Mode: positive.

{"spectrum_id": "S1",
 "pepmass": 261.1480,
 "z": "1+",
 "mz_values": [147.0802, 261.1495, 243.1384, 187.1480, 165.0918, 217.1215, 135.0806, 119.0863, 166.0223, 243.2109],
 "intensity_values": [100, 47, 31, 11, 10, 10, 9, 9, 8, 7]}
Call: Composition C16H21O3+; not identified further. Estimated probability 1.00. Retention time: 275 s.
Peak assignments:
  119.0863 = C9H11+
  135.0806 = C9H11O+
  147.0802 = C10H11O+
  165.0918 = C10H13O2+ (loss of C6H8O)
  187.1480 = C14H19+ (loss of C2H2O3)
  217.1215 = C14H17O2+ (loss of C2H4O)
  243.1384 = C16H19O2+ (loss of H2O)
  261.1495 = C16H21O3+ (precursor)

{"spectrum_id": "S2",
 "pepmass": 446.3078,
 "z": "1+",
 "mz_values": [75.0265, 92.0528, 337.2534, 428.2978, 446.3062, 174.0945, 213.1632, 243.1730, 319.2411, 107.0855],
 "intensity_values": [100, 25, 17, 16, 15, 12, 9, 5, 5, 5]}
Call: Best ion formula, uncertain: C27H44NO2S+. Estimated probability 0.72. Retention time: 275 s.
Peak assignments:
  75.0265 = C3H7S+
  92.0528 = C3H10NS+
  107.0855 = C8H11+
  174.0945 = C8H16NOS+
  213.1632 = C16H21+
  319.2411 = C24H31+
  337.2534 = C24H33O+
  428.2978 = C27H42NOS+ (loss of H2O)
  446.3062 = C27H44NO2S+ (precursor)
Chance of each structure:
  CSCCNC(=O)CCC(C)C1CCC2C3C(O)C(O)C4CC(O)CCC4(C)C3CCC12C as [M+H-2H2O]+: 17%
  CSCCNC(=O)CCC(C)C1CCC2C3C(O)CC4CC(=O)CCC4(C)C3CCC12C as [M+H-H2O]+ (in silico): 6%
  something else: 77%

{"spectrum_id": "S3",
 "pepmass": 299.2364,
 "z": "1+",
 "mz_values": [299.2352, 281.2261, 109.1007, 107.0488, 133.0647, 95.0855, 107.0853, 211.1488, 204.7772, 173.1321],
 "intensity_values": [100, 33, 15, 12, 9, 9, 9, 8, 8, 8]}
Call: Composition C21H31O+; not identified further. Class: Steroids and steroid derivatives. Estimated probability 0.98. Retention time: 261 s.
Peak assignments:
  95.0855 = C7H11+
  107.0488 = C7H7O+
  107.0853 = C8H11+
  109.1007 = C8H13+
  133.0647 = C9H9O+
  173.1321 = C13H17+
  211.1488 = C16H19+ (loss of C5H12O)
  281.2261 = C21H29+ (loss of H2O)
  299.2352 = C21H31O+ (precursor)

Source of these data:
Sample origin: Rattus
Acquired on: Q Exactive
Preparation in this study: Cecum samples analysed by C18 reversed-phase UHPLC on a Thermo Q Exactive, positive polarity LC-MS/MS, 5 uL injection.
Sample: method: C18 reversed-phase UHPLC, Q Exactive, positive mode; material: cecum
Title: SEED - Rat Cecum
